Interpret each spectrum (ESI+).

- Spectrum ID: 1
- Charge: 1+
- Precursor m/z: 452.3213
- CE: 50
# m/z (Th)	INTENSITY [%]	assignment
89.060	100	C4H9O2+
155.071	60	C8H11O3+
57.070	46	C4H9+
111.045	30	C6H7O2+
163.134	24	C11H17N+•
350.145	22
55.054	22	C4H7+
297.999	21
157.088	20	C11H11N+•
$$$$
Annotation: The ion is C22H46NO8+. RT 14 s.

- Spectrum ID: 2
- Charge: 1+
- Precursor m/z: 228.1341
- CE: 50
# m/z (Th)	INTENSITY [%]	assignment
84.081	100	C5H10N+
211.144	93
72.081	65	C4H10N+
127.087	63	C6H11N2O+
183.113	55	C9H15N2O2+
183.149	44
99.055	44	C4H7N2O+
99.092	44	C5H11N2+
70.065	44	C4H8N+
82.066	24	C5H8N+
143.825	19
$$$$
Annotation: The ion is C10H18N3O3+. This ion alone may not settle the call. RT 26 s.

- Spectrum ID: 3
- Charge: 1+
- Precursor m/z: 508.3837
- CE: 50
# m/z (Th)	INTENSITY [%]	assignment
171.138	100	C10H19O2+
57.070	50	C4H9+
320.256	21
73.028	12	C3H5O2+
89.060	6	C4H9O2+
104.083	5
$$$$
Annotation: Likely formula C26H50O8 ([M+NH4]+, ion C26H54NO8+). RT 43 s.
Candidates for C26H50O8 [M+NH4]+, with the chance of each: CCCCC(CC)C(=O)OCCOCCOCCOCCOCCOC(=O)C(CC)CCCC 0.46 | CCCCCCCC(=O)OCCOCCOCCOCCOCCOC(=O)C(CC)CCCC 0.03 | not listed 0.51

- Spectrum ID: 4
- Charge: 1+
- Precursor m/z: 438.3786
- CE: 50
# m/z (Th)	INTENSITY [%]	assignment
89.060	100
57.070	63	C4H9+
71.086	36	C5H11+
133.086	27
227.201	22	C14H27O2+
85.101	15	C6H13+
75.066	11
67.992	10
52.913	10
422.777	10
204.950	10
$$$$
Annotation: Likely formula C23H48O6 ([M+NH4]+, ion C23H52NO6+). Class: Organooxygen compounds. RT 44 s.
Candidates for C23H48O6 [M+NH4]+, with the chance of each: 2-[2-[2-[2-(2-tridecoxyethoxy)ethoxy]ethoxy]ethoxy]ethanol, CCCCCCCCCCCCCOCCOCCOCCOCCOCCO 0.28 | not listed 0.72

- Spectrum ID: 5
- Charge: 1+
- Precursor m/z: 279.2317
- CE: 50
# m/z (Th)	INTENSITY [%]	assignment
57.070	100	C4H9+
67.054	97	C5H7+
81.070	85	C6H9+
95.085	53	C7H11+
55.054	38	C4H7+
93.070	36	C7H9+
69.070	34	C5H9+
79.054	29	C6H7+
109.101	27	C8H13+
107.085	20	C8H11+
71.085	20	C5H11+
55.018	17	C3H3O+
83.085	15	C6H11+
121.101	14	C9H13+
91.055	12	C7H7+
105.070	11	C8H9+
120.081	10
123.117	10	C9H15+
135.117	9	C10H15+
153.128	8	C10H17O+
97.101	8	C7H13+
111.081	7	C7H11O+
$$$$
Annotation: Formula only (level 4): ion C18H31O2+; adduct uncertain. RT 46 s.

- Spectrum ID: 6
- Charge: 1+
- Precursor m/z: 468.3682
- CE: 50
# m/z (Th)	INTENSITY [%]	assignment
89.060	100
57.070	81	C4H9+
81.070	49	C6H9+
55.054	46	C4H7+
71.085	44	C5H11+
69.070	40	C5H9+
95.085	37	C7H11+
67.054	37	C5H7+
133.086	31
83.085	29	C6H11+
97.101	27	C7H13+
109.101	17	C8H13+
85.101	17	C6H13+
79.054	17	C6H7+
107.085	14	C8H11+
93.070	12	C7H9+
91.054	11	C7H7+
73.065	10	C4H9O+
133.101	10	C10H13+
263.237	9	C18H31O+
119.085	9	C9H11+
245.228	9
$$$$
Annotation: The ion is C27H50NO5+. RT 46 s.

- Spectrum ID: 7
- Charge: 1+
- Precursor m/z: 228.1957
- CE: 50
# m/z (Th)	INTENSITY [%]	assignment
95.085	100	C7H11+
67.054	74	C5H7+
55.054	69	C4H7+
81.070	56	C6H9+
109.101	40	C8H13+
84.081	33	C5H10N+
72.081	32	C4H10N+
83.086	32	C6H11+
211.145	30
59.049	30	C3H7O+
86.097	26	C5H12N+
69.070	25	C5H9+
70.065	24	C4H8N+
127.086	17
183.113	16
99.092	15
99.055	15
87.100	14
112.076	12	C6H10NO+
79.054	12	C6H7+
97.101	11	C7H13+
57.070	11	C4H9+
$$$$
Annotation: Likely formula C13H25NO2 ([M+H]+, ion C13H26NO2+). RT 47 s.
Candidates for C13H25NO2 [M+H]+, with the chance of each: 13-aminotridec-8-enoic acid, NCCCCC=CCCCCCCC(=O)O 0.29 | 2-aminotridec-12-enoic acid, C=CCCCCCCCCCC(N)C(=O)O 0.04 | 12-oxotridecanamide, CC(=O)CCCCCCCCCCC(N)=O 0.03 | not listed 0.64

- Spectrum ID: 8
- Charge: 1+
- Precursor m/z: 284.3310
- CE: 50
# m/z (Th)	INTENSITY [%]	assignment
284.331	100	precursor
60.081	36	C3H10N+
57.070	12	C4H9+
58.065	4	C3H8N+
71.086	3	C5H11+
55.054	3	C4H7+
127.111	2
91.054	1
95.085	1
$$$$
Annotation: Likely formula C19H42N ([M]+, ion C19H42N+). RT 48 s.
Candidates for C19H42N [M]+, with the chance of each: cetrimonium, CCCCCCCCCCCCCCCC[N+](C)(C)C 0.17 | not listed 0.83

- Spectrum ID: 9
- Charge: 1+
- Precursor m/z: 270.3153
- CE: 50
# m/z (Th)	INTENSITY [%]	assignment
270.316	100	precursor
57.070	57	C4H9+
86.096	27	C5H12N+
225.161	23
158.191	20	C10H24N+
112.076	19
84.081	19
112.112	19
69.070	16	C5H9+
71.086	16	C5H11+
55.054	11	C4H7+
58.065	11	C3H8N+
95.086	9
81.070	9
67.054	8
141.102	8
197.165	8
56.049	8
98.060	6
85.040	6
158.118	6
211.145	6
$$$$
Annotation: The ion is C18H40N+. RT 49 s.

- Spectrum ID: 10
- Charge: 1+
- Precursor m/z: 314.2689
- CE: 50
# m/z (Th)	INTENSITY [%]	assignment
70.065	100	C4H8N+
146.060	26
86.096	24	C5H12N+
72.081	21	C4H10N+
169.134	19
132.045	12
145.076	10
98.097	8	C6H12N+
173.071	7
269.129	5
59.049	5	C3H7O+
55.054	5	C4H7+
69.070	5	C5H9+
128.049	5
158.058	4
94.931	4
$$$$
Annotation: The ion is C18H36NO3+. RT 50 s.

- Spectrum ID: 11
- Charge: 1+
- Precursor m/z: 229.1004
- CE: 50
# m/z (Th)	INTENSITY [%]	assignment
70.065	100	C4H8N+
181.097	12	C9H13N2O2+
125.071	7	C6H9N2O+
86.096	3
$$$$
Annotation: Likely formula C10H16N2O2S ([M+H]+, ion C10H17N2O2S+). RT 55 s.
Candidates for C10H16N2O2S [M+H]+, with the chance of each: cyclo(methionylpropyl), CSCCC1NC(=O)C2CCCN2C1=O 0.49 | not listed 0.51

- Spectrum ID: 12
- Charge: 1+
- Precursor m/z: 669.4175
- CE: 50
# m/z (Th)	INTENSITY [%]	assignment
183.149	100	C10H19N2O+
86.096	54	C5H12N+
169.134	46	C9H17N2O+
211.145	40
72.081	24	C4H10N+
197.128	16	C10H17N2O2+
86.060	12	C4H8NO+
577.485	11
78.036	11
338.198	11	C19H24N5O+
121.957	10
$$$$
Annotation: Likely formula C32H56N6O9 ([M+H]+, ion C32H57N6O9+). RT 56 s.

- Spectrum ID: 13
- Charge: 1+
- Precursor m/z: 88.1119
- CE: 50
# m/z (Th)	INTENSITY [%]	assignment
43.054	100	C3H7+
71.085	83	C5H11+
88.112	61	precursor
41.039	54	C3H5+
42.034	52
70.029	19
$$$$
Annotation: The ion is C5H14N+. RT 74 s.

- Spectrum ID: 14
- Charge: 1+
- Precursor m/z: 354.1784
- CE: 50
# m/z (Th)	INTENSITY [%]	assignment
195.150	100	C11H19N2O+
82.065	51	C5H8N+
70.065	30	C4H8N+
114.929	29
81.948	25
69.070	25	C5H9+
210.933	24
58.909	24
$$$$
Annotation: Likely formula C15H29N3O4 ([M+K]+, ion C15H29KN3O4+). This ion alone may not settle the call. RT 83 s.

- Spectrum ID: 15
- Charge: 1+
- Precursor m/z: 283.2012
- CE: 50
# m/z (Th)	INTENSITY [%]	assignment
70.065	100	C4H8N+
186.149	87	C10H20NO2+
140.143	59	C9H18N+
89.060	23
57.070	11	C4H9+
72.081	11	C4H10N+
69.070	9	C5H9+
$$$$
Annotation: Likely formula C15H26N2O3 ([M+H]+, ion C15H27N2O3+). RT 89 s.

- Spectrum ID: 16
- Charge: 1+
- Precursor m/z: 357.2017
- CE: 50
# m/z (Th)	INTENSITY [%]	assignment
70.065	100	C4H8N+
129.055	51	C6H9O3+
59.049	42	C3H7O+
98.096	19	C6H12N+
138.091	18	C8H12NO+
198.112	17	C10H16NO3+
86.097	15	C5H12N+
325.175	14	C16H25N2O5+
99.100	9
296.294	8
69.070	6	C5H9+
56.049	6	C3H6N+
84.081	6	C5H10N+
101.060	6	C5H9O2+
57.070	4	C4H9+
68.929	4
$$$$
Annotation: Likely formula C17H28N2O6 ([M+H]+, ion C17H29N2O6+). RT 93 s.

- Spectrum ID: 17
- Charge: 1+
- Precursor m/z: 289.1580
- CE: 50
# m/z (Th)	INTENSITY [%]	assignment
112.112	100	C7H14N+
69.070	49	C5H9+
56.049	39	C3H6N+
61.011	30	C2H5S+
70.065	29	C4H8N+
130.068	25	C6H12NS+
176.074	21	C7H14NO2S+
86.096	16	C5H12N+
102.055	13	C4H8NO2+
75.026	9	C3H7S+
192.102	7	C11H14NO2+
158.117	6	C8H16NO2+
133.032	6	C5H9O2S+
82.065	6	C5H8N+
146.097	6	C10H12N+
104.053	5	C4H10NS+
241.154	4
289.156	4	precursor
55.054	4
$$$$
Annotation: Likely formula C13H24N2O3S ([M+H]+, ion C13H25N2O3S+). RT 93 s.

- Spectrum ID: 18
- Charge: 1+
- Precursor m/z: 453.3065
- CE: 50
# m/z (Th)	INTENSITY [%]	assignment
98.096	100	C6H12N+
70.065	78	C4H8N+
167.154	56	C10H19N2+
223.144	40	C12H19N2O2+
84.081	31	C5H10N+
195.149	28	C11H19N2O+
112.112	18	C7H14N+
69.070	14	C5H9+
215.139	13	C10H19N2O3+
86.096	11	C5H12N+
56.049	9	C3H6N+
211.180	8	C12H23N2O+
72.081	5	C4H10N+
183.185	4
170.818	4
131.150	4
$$$$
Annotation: Tentative composition C23H41N4O5+. RT 94 s.

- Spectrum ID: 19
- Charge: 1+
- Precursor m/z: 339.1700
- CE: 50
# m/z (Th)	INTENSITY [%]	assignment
146.096	100	C10H12N+
192.102	42	C11H14NO2+
120.081	37	C8H10N+
70.065	20	C4H8N+
91.054	16	C7H7+
180.101	15	C10H14NO2+
86.096	14	C5H12N+
293.093	13
110.072	13
125.070	12	C6H9N2O+
105.070	11	C8H9+
134.097	10	C9H12N+
129.070	10	C10H9+
$$$$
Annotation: Tentative composition C20H23N2O3+. RT 94 s.

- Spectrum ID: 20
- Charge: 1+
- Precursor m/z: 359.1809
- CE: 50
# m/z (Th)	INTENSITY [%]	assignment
72.081	100	C4H10N+
86.096	52	C5H12N+
118.086	20	C5H12NO2+
69.070	15	C5H9+
100.039	13	C4H6NO2+
196.096	12	C10H14NO3+
55.054	12	C4H7+
101.023	10	C4H5O3+
128.034	9	C5H6NO3+
214.107	9	C10H16NO4+
168.102	9	C9H14NO2+
73.028	6	C3H5O2+
70.065	6	C4H8N+
182.083	5
166.087	5	C9H12NO2+
132.102	5	C6H14NO2+
154.086	4
87.100	3
$$$$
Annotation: Likely formula C16H26N2O7 ([M+H]+, ion C16H27N2O7+). Class: Carboxylic acids and derivatives. RT 97 s.
Candidates for C16H26N2O7 [M+H]+, with the chance of each: CCC(C)C(NC(=O)C(=O)CCC(=O)O)C(=O)NC(C(=O)O)C(C)C (in silico) 0.22 | not listed 0.78

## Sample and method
Source: Escherichia coli
Mass spectrometer: Thermo Orbitrap Exploris 240
Time: 0 h
Strain: clinical isolate
Material: culture supernatant
Treatment: untreated growth control
Data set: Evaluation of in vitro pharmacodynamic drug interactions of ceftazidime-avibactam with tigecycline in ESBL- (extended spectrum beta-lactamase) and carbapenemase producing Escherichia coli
